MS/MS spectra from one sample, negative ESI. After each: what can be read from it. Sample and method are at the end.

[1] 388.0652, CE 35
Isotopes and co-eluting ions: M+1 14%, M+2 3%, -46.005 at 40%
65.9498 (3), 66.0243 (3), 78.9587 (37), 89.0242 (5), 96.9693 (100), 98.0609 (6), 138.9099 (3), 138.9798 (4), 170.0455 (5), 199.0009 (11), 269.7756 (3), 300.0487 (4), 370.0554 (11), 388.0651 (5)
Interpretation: Composition C11H19NO12P-; not identified further. Class: Organooxygen compounds. (p = 1.00). Retention 8.1 min.
Fragment ions: 388.0651 C11H19NO12P- (precursor); 300.0487 C8H15NO9P- loss of C3H4O3; 199.0009 C4H8O7P- loss of C7H11NO5; 170.0455 C7H8NO4-; 138.9798 C2H4O5P-; 98.0609 C5H8NO-; 96.9693 H2O4P-; 89.0242 C3H5O3-; 78.9587 O3P-

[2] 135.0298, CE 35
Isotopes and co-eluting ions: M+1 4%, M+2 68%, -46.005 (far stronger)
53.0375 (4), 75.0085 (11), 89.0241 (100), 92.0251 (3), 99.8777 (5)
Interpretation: Composition C4H7O5-; not identified further. (p = 1.00). Retention 7.8 min.
Fragment ions: 89.0241 C3H5O3- loss of CH2O2; 75.0085 C2H3O3- loss of C2H4O2

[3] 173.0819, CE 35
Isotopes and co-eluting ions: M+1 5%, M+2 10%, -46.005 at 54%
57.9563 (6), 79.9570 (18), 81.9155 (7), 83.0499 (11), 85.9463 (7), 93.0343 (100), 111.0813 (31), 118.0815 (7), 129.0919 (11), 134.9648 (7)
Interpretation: Composition C8H13O4-; not identified further. (p = 0.99). Retention 8.0 min.
Fragment ions: 129.0919 C7H13O2- loss of CO2; 111.0813 C7H11O- loss of CH2O3; 93.0343 C6H5O- loss of C2H8O3; 83.0499 C5H7O- loss of C3H6O3

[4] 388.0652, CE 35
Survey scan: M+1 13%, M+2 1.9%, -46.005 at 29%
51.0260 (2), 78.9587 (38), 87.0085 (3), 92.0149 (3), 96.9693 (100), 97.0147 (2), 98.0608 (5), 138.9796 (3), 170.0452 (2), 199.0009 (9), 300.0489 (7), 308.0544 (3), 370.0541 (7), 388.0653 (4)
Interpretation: Composition C11H19NO12P-; not identified further. Class: Organooxygen compounds. (p = 1.00). Retention 7.9 min.
Fragment ions: 388.0653 C11H19NO12P- (precursor); 370.0541 C11H17NO11P- loss of H2O; 300.0489 C8H15NO9P- loss of C3H4O3; 199.0009 C4H8O7P- loss of C7H11NO5; 98.0608 C5H8NO-; 96.9693 H2O4P-; 78.9587 O3P-

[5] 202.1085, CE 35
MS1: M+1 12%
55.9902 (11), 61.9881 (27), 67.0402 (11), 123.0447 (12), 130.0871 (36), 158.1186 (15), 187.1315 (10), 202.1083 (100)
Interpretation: Composition C9H16NO4-; not identified further. Class: Carboxylic acids and derivatives. (p = 1.00). Retention 7.9 min.
Fragment ions: 202.1083 C9H16NO4- (precursor); 158.1186 C8H16NO2- loss of CO2; 130.0871 C6H12NO2- loss of C3H4O2; 123.0447 C7H7O2- loss of C2H9NO2

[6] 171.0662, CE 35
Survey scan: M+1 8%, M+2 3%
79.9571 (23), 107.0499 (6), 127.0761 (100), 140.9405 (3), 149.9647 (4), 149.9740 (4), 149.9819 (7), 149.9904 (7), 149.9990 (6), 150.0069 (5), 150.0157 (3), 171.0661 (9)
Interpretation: Ion C8H11O4-, likely [M-H]- of C8H12O4; structure open. (p = 0.98). Retention 7.9 min.
Fragment ions: 171.0661 C8H11O4- (precursor); 127.0761 C7H11O2- loss of CO2; 107.0499 C7H7O- loss of CH2O2 + H2O
Chance of each structure for C8H12O4 [M-H]-: 1,4-Cyclohexanedicarboxylic acid, O=C(O)C1CCC(C(=O)O)CC1: 7%; 2-(1-Methylethylidene)pentanedioic acid, CC(C)=C(CCC(=O)O)C(=O)O: 5%; 2,3-dimethylhex-2-enedioic acid, CC(CCC(=O)O)=C(C)C(=O)O: 5%; something else: 83%

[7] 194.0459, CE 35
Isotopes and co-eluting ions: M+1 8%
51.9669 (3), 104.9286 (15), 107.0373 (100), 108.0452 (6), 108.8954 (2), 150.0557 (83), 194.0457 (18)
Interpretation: [M-H]- of C9H9NO4: N-Acetyl Mesalazine, CC(=O)Nc1ccc(O)c(C(=O)O)c1. Class: Benzene and substituted derivatives. (p = 0.96). Retention 8.0 min.
Fragment ions: 194.0457 C9H8NO4- (precursor); 150.0557 C8H8NO2- loss of CO2; 108.0452 C6H6NO- loss of C3H2O3; 107.0373 C6H5NO-•
Chance of each structure for C9H9NO4 [M-H]-: N-Acetyl Mesalazine, CC(=O)Nc1ccc(O)c(C(=O)O)c1: 96%; something else: 4%

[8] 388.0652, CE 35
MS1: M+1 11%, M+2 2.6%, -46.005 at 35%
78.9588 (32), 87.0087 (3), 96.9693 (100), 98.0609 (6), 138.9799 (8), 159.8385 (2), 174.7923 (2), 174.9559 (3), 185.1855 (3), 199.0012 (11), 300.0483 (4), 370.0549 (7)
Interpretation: Composition C11H19NO12P-; not identified further. Class: Organooxygen compounds. (p = 1.00). Retention 8.0 min.
Fragment ions: 300.0483 C8H15NO9P- loss of C3H4O3; 199.0012 C4H8O7P- loss of C7H11NO5; 138.9799 C2H4O5P-; 98.0609 C5H8NO-; 96.9693 H2O4P-; 78.9588 O3P-

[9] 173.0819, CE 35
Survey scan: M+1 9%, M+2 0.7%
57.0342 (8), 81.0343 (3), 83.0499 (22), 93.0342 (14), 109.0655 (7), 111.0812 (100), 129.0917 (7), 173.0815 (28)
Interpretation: Neutral formula C8H14O4 ([M-H]-); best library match Suberic acid, SMILES O=C(O)CCCCCCC(=O)O. Shorthand FA 8:1;O2. (Lipids and lipid-like molecules / Fatty Acyls). Retention 7.9 min.
Fragment ions: 173.0815 C8H13O4- (precursor); 129.0917 C7H13O2- loss of CO2; 111.0812 C7H11O- loss of CH2O3; 109.0655 C7H9O- loss of CH2O2 + H2O; 83.0499 C5H7O- loss of C3H6O3; 81.0343 C5H5O- loss of C3H8O3; 57.0342 C3H5O- loss of C5H8O3

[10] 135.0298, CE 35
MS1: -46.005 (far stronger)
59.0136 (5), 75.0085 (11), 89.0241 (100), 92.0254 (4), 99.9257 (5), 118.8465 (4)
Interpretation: Composition C4H7O5-; not identified further. (p = 1.00). Retention 8.0 min.
Fragment ions: 89.0241 C3H5O3- loss of CH2O2; 75.0085 C2H3O3- loss of C2H4O2; 59.0136 C2H3O2- loss of C2H4O3

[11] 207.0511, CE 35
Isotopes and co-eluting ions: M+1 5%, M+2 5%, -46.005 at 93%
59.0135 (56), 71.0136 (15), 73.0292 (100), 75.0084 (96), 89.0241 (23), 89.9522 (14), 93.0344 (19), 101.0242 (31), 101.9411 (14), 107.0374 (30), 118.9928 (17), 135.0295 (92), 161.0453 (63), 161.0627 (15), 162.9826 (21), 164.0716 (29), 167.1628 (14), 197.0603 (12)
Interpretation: Composition C7H11O7-; not identified further. (p = 0.99). Retention 8.1 min.
Fragment ions: 161.0453 C6H9O5- loss of CH2O2; 135.0295 C4H7O5- loss of C3H4O2; 101.0242 C4H5O3- loss of C3H6O4; 93.0344 C6H5O- loss of CH6O6; 89.0241 C3H5O3- loss of C4H6O4; 75.0084 C2H3O3- loss of C5H8O4; 73.0292 C3H5O2- loss of C4H6O5; 71.0136 C3H3O2- loss of C4H8O5; 59.0135 C2H3O2- loss of C5H8O5

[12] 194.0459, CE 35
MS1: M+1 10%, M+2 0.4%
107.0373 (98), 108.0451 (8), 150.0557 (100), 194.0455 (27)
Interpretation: Composition C9H8NO4-; not identified further. Class: Benzene and substituted derivatives. (p = 1.00). Retention 7.9 min.
Fragment ions: 194.0455 C9H8NO4- (precursor); 150.0557 C8H8NO2- loss of CO2; 108.0451 C6H6NO- loss of C3H2O3; 107.0373 C6H5NO-•

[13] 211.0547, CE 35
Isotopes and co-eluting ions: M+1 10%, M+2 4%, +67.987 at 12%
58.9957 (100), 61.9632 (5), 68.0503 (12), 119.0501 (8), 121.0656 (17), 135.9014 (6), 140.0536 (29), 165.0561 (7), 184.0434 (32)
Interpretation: Ion C9H11N2O2S-, likely [M-H]- of C9H12N2O2S; structure open. Class: Carboxylic acids and derivatives. (p = 0.97). Retention 8.1 min.
Fragment ions: 184.0434 C8H10NO2S- loss of HCN; 140.0536 C7H10NS- loss of C2HNO2; 121.0656 C8H9O- loss of CH2N2OS; 119.0501 C8H7O- loss of CH4N2OS; 68.0503 C4H6N- loss of C5H5NO2S; 58.9957 C2H3S- loss of C7H8N2O2

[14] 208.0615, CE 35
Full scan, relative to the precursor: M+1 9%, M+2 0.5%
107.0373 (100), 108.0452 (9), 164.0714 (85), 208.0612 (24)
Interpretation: Composition C10H10NO4-; not identified further. Class: Benzene and substituted derivatives. (p = 1.00). Retention 8.0 min.
Fragment ions: 208.0612 C10H10NO4- (precursor); 164.0714 C9H10NO2- loss of CO2; 108.0452 C6H6NO- loss of C4H4O3; 107.0373 C6H5NO-•

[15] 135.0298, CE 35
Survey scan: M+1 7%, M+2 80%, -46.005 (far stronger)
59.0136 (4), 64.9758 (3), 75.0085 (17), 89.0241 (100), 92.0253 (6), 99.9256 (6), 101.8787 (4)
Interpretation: Composition C4H7O5-; not identified further. (p = 1.00). Retention 8.1 min.
Fragment ions: 89.0241 C3H5O3- loss of CH2O2; 75.0085 C2H3O3- loss of C2H4O2

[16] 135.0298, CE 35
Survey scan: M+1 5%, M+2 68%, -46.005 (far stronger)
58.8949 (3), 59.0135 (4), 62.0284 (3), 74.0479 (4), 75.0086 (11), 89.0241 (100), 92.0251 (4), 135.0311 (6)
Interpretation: Composition C4H7O5-; not identified further. (p = 1.00). Retention 7.9 min.
Fragment ions: 135.0311 C4H7O5- (precursor); 89.0241 C3H5O3- loss of CH2O2; 75.0086 C2H3O3- loss of C2H4O2; 59.0135 C2H3O2- loss of C2H4O3

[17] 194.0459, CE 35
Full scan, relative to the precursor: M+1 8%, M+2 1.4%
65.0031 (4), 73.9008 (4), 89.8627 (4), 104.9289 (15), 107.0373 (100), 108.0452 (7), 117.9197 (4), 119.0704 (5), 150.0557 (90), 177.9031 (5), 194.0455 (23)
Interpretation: [M-H]- of C9H9NO4: N-Acetyl Mesalazine, CC(=O)Nc1ccc(O)c(C(=O)O)c1. Class: Benzene and substituted derivatives. (p = 0.95). Retention 8.1 min.
Fragment ions: 194.0455 C9H8NO4- (precursor); 150.0557 C8H8NO2- loss of CO2; 108.0452 C6H6NO- loss of C3H2O3; 107.0373 C6H5NO-•
Chance of each structure for C9H9NO4 [M-H]-: N-Acetyl Mesalazine, CC(=O)Nc1ccc(O)c(C(=O)O)c1: 95%; something else: 5%

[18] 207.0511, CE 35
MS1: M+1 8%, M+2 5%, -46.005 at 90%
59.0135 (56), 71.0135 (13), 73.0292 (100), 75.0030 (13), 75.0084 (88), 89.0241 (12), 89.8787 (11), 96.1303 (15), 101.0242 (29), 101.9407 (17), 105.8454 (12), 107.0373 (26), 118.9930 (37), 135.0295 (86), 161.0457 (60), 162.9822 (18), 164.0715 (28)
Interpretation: Composition C7H11O7-; not identified further. Class: Organooxygen compounds. (p = 1.00). Retention 7.9 min.
Fragment ions: 161.0457 C6H9O5- loss of CH2O2; 135.0295 C4H7O5- loss of C3H4O2; 101.0242 C4H5O3- loss of C3H6O4; 89.0241 C3H5O3- loss of C4H6O4; 75.0084 C2H3O3- loss of C5H8O4; 73.0292 C3H5O2- loss of C4H6O5; 71.0135 C3H3O2- loss of C4H8O5; 59.0135 C2H3O2- loss of C5H8O5

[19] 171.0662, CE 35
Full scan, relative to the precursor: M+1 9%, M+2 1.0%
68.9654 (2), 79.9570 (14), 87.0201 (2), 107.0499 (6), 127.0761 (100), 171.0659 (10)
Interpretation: Ion C8H11O4-, likely [M-H]- of C8H12O4; structure open. (p = 0.99). Retention 8.2 min.
Fragment ions: 171.0659 C8H11O4- (precursor); 127.0761 C7H11O2- loss of CO2; 107.0499 C7H7O- loss of CH2O2 + H2O
Chance of each structure for C8H12O4 [M-H]-: 1,4-Cyclohexanedicarboxylic acid, O=C(O)C1CCC(C(=O)O)CC1: 23%; 1,2-Cyclohexanedicarboxylic acid, O=C(O)C1CCCCC1C(=O)O: 7%; 1,3-Cyclohexanedicarboxylic acid, O=C(O)C1CCCC(C(=O)O)C1: 6%; cyclohexane-1,1-dicarboxylic acid, O=C(O)C1(C(=O)O)CCCCC1: 3%; something else: 61%

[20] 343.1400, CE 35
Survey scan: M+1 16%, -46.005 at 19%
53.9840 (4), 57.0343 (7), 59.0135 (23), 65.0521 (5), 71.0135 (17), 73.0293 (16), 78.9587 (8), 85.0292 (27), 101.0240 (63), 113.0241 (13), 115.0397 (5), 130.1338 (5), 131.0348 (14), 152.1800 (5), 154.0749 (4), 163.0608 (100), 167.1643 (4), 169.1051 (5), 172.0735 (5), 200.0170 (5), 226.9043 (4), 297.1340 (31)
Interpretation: Composition C16H23O8-; not identified further. (p = 1.00). Retention 8.0 min.
Fragment ions: 297.1340 C15H21O6- loss of CH2O2; 163.0608 C6H11O5- loss of C10H12O3; 131.0348 C5H7O4-; 115.0397 C5H7O3-; 113.0241 C5H5O3-; 101.0240 C4H5O3-; 85.0292 C4H5O2-; 73.0293 C3H5O2-; 71.0135 C3H3O2-; 59.0135 C2H3O2-; 57.0343 C3H5O-

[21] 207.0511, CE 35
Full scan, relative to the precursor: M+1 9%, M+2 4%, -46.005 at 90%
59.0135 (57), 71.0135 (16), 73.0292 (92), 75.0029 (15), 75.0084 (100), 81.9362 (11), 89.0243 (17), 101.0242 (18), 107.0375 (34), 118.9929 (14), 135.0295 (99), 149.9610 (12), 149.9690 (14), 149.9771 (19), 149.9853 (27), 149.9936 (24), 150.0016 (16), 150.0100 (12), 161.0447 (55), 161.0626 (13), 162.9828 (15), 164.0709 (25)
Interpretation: Composition C7H11O7-; not identified further. (p = 0.99). Retention 8.1 min.
Fragment ions: 161.0447 C6H9O5- loss of CH2O2; 135.0295 C4H7O5- loss of C3H4O2; 101.0242 C4H5O3- loss of C3H6O4; 89.0243 C3H5O3- loss of C4H6O4; 75.0084 C2H3O3- loss of C5H8O4; 73.0292 C3H5O2- loss of C4H6O5; 71.0135 C3H3O2- loss of C4H8O5; 59.0135 C2H3O2- loss of C5H8O5

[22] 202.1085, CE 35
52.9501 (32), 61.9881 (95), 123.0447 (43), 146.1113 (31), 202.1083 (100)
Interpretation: Composition C9H16NO4-; not identified further. (p = 0.97). Retention 8.0 min.
Fragment ions: 202.1083 C9H16NO4- (precursor); 123.0447 C7H7O2- loss of C2H9NO2

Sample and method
Organism or sample type: Homo sapiens
Acquired on: Thermo Fusion Tribrid Orbitrap
Clinical group: ulcerative colitis
Treatment: before FMT-AID
Material: colon biopsy
This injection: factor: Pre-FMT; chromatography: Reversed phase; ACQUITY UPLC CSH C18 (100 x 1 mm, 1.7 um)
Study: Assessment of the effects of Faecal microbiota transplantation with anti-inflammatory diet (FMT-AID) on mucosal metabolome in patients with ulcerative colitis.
